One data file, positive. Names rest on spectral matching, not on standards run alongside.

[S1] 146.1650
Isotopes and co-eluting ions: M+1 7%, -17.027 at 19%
58.0656/12 C3H8N+ (loss of C4H12N2),62.9294/15
64.9276/34,72.0810/100 C4H10N+ (loss of C3H10N2)
84.0812/21,108.8478/7
112.1128/9,123.9645/13
Annotation?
Neutral formula C7H19N3 ([M+H]+); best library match spermidine, SMILES NCCCCNCCCN. Regioisomers cannot be ruled out by MS2. Belongs to Organic nitrogen compounds / Organonitrogen compounds. It comes off at 1397 s. CE 53.

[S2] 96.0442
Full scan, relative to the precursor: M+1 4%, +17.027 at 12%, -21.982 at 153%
55.0376/6,68.0497/8 C4H6N+ (loss of CO)
79.0419/26 C5H5N+•,91.9507/4
96.0447/100 C5H6NO+ (precursor)
Best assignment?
Composition C5H6NO+; not identified further. May be an in-source fragment. (p = 1.00). It comes off at 1391 s. CE 53.

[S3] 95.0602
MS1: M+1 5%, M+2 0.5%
53.9980/4,54.0344/100 C3H4N+ (loss of C2H3N)
91.9517/4,95.0608/7 C5H7N2+ (precursor)
Annotation?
Composition C5H7N2+; not identified further. (p = 0.99). It comes off at 1430 s. CE 53.

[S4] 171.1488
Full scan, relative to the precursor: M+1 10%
55.0548/52 C4H7+ (loss of C5H12N2O),66.8865/10
72.0447/100 C3H6NO+ (loss of C6H13N),89.0714/21 C3H9N2O+ (loss of C6H10)
171.1497/38 C9H19N2O+ (precursor)
Which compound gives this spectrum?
C9H19N2O+; most likely C9H18N2O as [M+H]+. No structure assigned. (p = 0.98). It comes off at 1373 s. CE 53.
Chance of each structure for C9H18N2O [M+H]+: 3-Cyclohexyl-1,1-dimethylurea, CN(C)C(=O)NC1CCCCC1: 0.33; N,N,4,4,6-pentamethyl-5,6-dihydro-1,3-oxazin-2-amine, CC1CC(C)(C)N=C(N(C)C)O1: 0.05; other: 0.62

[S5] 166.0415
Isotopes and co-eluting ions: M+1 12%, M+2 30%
89.0391/27 C7H5+ (loss of C2H4ClN),90.0467/20 C7H6+•
98.9999/28 C5H4Cl+ (loss of C4H5N),113.9523/18
119.0619/14,125.0155/100 C7H6Cl+ (loss of C2H3N)
What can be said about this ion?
Composition C9H9ClN+; not identified further. Class: Benzene and substituted derivatives. (p = 0.99). It comes off at 1407 s. CE 53.

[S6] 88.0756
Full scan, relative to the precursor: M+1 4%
68.0498/2,70.0655/34 C4H8N+ (loss of H2O)
71.0131/22,73.9161/1
88.0760/100 C4H10NO+ (precursor)
What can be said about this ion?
C4H10NO+; most likely C4H9NO as [M+H]+. No structure assigned. (p = 0.93). It comes off at 1397 s. CE 53.
Chance of each structure for C4H9NO [M+H]+: 2-(1-Aziridinyl)ethanol, OCCN1CC1: 0.17; pyrrolidin-3-ol, OC1CCNC1: 0.06; Morpholine, C1COCCN1: 0.06; 3-aminobutan-2-one, CC(=O)C(C)N: 0.04; other: 0.67

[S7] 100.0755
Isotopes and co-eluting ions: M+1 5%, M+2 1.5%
55.0032/13,58.0292/51 C2H4NO+ (loss of C3H6)
59.0263/15,59.0325/28
60.0448/100 C2H6NO+ (loss of C3H4),80.0085/17
What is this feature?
Composition C5H10NO+; not identified further. (p = 1.00). It comes off at 1407 s. CE 53.

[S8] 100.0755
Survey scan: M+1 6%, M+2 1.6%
58.0291/33 C2H4NO+ (loss of C3H6),59.0326/25
60.0448/100 C2H6NO+ (loss of C3H4),60.0561/16
61.0288/15,91.9512/18
Which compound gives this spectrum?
Composition C5H10NO+; not identified further. (p = 1.00). It comes off at 1384 s. CE 53.

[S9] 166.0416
80.9640/10,89.0388/33 C7H5+ (loss of C2H4ClN)
90.0466/17 C7H6+•,98.9999/19 C5H4Cl+ (loss of C4H5N)
103.0544/12 C8H7+ (loss of CH2ClN),125.0157/100 C7H6Cl+ (loss of C2H3N)
Best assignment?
Composition C9H9ClN+; not identified further. Class: Benzene and substituted derivatives. (p = 0.99). It comes off at 1370 s. CE 53.

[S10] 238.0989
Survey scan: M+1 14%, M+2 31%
72.9375/6,89.0388/9 C7H5+ (loss of C6H12ClNO)
98.9999/4 C5H4Cl+ (loss of C8H13NO),115.0548/7 C9H7+ (loss of C4H10ClNO)
116.0623/5,125.0157/100 C7H6Cl+ chlorobenzyl
128.0624/10 C10H8+•,129.0703/6 C10H9+ (loss of C3H8ClNO)
153.0706/5,163.0314/7 C10H8Cl+ (loss of C3H9NO)
179.0627/8,207.0573/6
220.0901/8,238.0999/17 C13H17ClNO+ (precursor)
Which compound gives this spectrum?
Putatively Ketamine (C13H16ClNO, [M+H]+): C1(NC)(c2ccccc2Cl)CCCCC1=O. It comes off at 1390 s. CE 53.

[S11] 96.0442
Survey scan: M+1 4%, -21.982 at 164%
50.0793/4,54.0344/4 C3H4N+ (loss of C2H2O)
55.0376/5,58.0788/3
68.0499/6 C4H6N+ (loss of CO),79.0419/26 C5H5N+•
96.0447/100 C5H6NO+ (precursor)
What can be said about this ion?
Composition C5H6NO+; not identified further. May be an in-source fragment. (p = 1.00). It comes off at 1414 s. CE 53.

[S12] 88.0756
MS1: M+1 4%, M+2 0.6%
68.0500/2,70.0655/39 C4H8N+ (loss of H2O)
71.0131/22,71.0859/2
84.0684/1,88.0760/100 C4H10NO+ (precursor)
What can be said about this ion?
C4H10NO+; most likely C4H9NO as [M+H]+. No structure assigned. (p = 0.93). It comes off at 1373 s. CE 53.
Chance of each structure for C4H9NO [M+H]+: 2-(1-Aziridinyl)ethanol, OCCN1CC1: 0.17; pyrrolidin-3-ol, OC1CCNC1: 0.06; Morpholine, C1COCCN1: 0.06; 3-aminobutan-2-one, CC(=O)C(C)N: 0.04; other: 0.67

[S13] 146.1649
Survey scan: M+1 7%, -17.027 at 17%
58.0655/11 C3H8N+ (loss of C4H12N2),60.9130/7
62.9295/13,64.9277/38
72.0810/100 C4H10N+ (loss of C3H10N2),84.0811/22
112.1124/19,123.9648/11
Which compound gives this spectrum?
Putatively spermidine (C7H19N3, [M+H]+): NCCCCNCCCN A positional isomer or stereoisomer could give the same spectrum. (Organonitrogen compounds). It comes off at 1421 s. CE 53.

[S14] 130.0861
57.0703/97 C4H9+ (loss of C2H3NO2),70.0655/70 C4H8N+ (loss of C2H4O2)
74.0967/73 C4H12N+ (loss of C2O2),84.0811/100 C5H10N+ (loss of CH2O2)
What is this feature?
C6H12NO2+; most likely C6H11NO2 as [M+H]+. No structure assigned. (p = 0.94). It comes off at 1394 s. CE 53.
Chance of each structure for C6H11NO2 [M+H]+: 2-iminohexanoic acid, CCCCC(=N)C(=O)O: 0.04; 2-imino-3-methylpentanoic acid, CCC(C)C(=N)C(=O)O: 0.04; Pipecolic acid, O=C(O)C1CCCCN1: 0.03; other: 0.89

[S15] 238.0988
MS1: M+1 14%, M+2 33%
72.9374/7,89.0389/10 C7H5+ (loss of C6H12ClNO)
98.9999/6 C5H4Cl+ (loss of C8H13NO),115.0545/7 C9H7+ (loss of C4H10ClNO)
116.0624/8,125.0157/100 C7H6Cl+ (loss of C6H11NO)
128.0625/11 C10H8+•,129.0703/6 C10H9+ (loss of C3H8ClNO)
153.0705/4,163.0316/6 C10H8Cl+ (loss of C3H9NO)
179.0623/6,207.0571/5
220.0897/8,238.0999/21 C13H17ClNO+ (precursor)
Best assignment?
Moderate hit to Ketamine, CNC1(c2ccccc2Cl)CCCCC1=O; C13H16ClNO as [M+H]+. The formula is firmer than the structure. It comes off at 1413 s. CE 53.

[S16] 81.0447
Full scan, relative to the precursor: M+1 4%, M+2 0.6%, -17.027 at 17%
53.9980/17,54.0344/100 C3H4N+ (loss of HCN)
74.9299/5,81.0449/39 C4H5N2+ (precursor)
What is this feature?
Composition C4H5N2+; not identified further. (p = 0.99). It comes off at 1383 s. CE 53.
Chance of each structure for C4H4N2 [M+H]+: Pyrimidine, c1cncnc1: 0.07; Pyrazine, c1cnccn1: 0.07; other: 0.86

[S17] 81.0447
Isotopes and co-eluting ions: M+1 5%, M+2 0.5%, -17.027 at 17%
53.9980/10,54.0344/100 C3H4N+ (loss of HCN)
58.9880/6,81.0450/45 C4H5N2+ (precursor)
Annotation?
Composition C4H5N2+; not identified further. (p = 0.99). It comes off at 1430 s. CE 53.
Chance of each structure for C4H4N2 [M+H]+: Pyrimidine, c1cncnc1: 0.07; Pyrazine, c1cnccn1: 0.07; other: 0.86

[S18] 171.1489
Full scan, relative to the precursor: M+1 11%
55.0547/51 C4H7+ (loss of C5H12N2O),68.0068/11
72.0447/100 C3H6NO+ (loss of C6H13N),89.0713/28 C3H9N2O+ (loss of C6H10)
119.9121/15,127.9434/12
171.1499/36 C9H19N2O+ (precursor)
What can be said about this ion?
C9H19N2O+; most likely C9H18N2O as [M+H]+. No structure assigned. (p = 0.97). It comes off at 1420 s. CE 53.
Chance of each structure for C9H18N2O [M+H]+: 3-Cyclohexyl-1,1-dimethylurea, CN(C)C(=O)NC1CCCCC1: 0.33; N,N,4,4,6-pentamethyl-5,6-dihydro-1,3-oxazin-2-amine, CC1CC(C)(C)N=C(N(C)C)O1: 0.05; other: 0.62

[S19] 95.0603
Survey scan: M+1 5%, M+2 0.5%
54.0344/100 C3H4N+ (loss of C2H3N),55.0424/3
59.0429/3,91.9501/4
95.0610/6 C5H7N2+ (precursor)
Which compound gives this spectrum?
Composition C5H7N2+; not identified further. (p = 1.00). It comes off at 1407 s. CE 53.

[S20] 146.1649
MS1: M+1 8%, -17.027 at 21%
58.0656/19 C3H8N+ (loss of C4H12N2),62.9293/17
64.9277/27,72.0811/100 C4H10N+ (loss of C3H10N2)
84.0810/19,112.1126/18
123.9648/17
Annotation?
[M+H]+, C7H19N3, NCCCCNCCCN, spermidine [level 2]. It comes off at 1373 s. CE 53.

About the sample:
Organism or sample type: Rattus norvegicus
Mass spectrometer: Thermo Q Exactive Orbitrap
Treatment: vehicle (saline)
Health: control (group housed)
Time: 3 weeks treatment
Material: serum
This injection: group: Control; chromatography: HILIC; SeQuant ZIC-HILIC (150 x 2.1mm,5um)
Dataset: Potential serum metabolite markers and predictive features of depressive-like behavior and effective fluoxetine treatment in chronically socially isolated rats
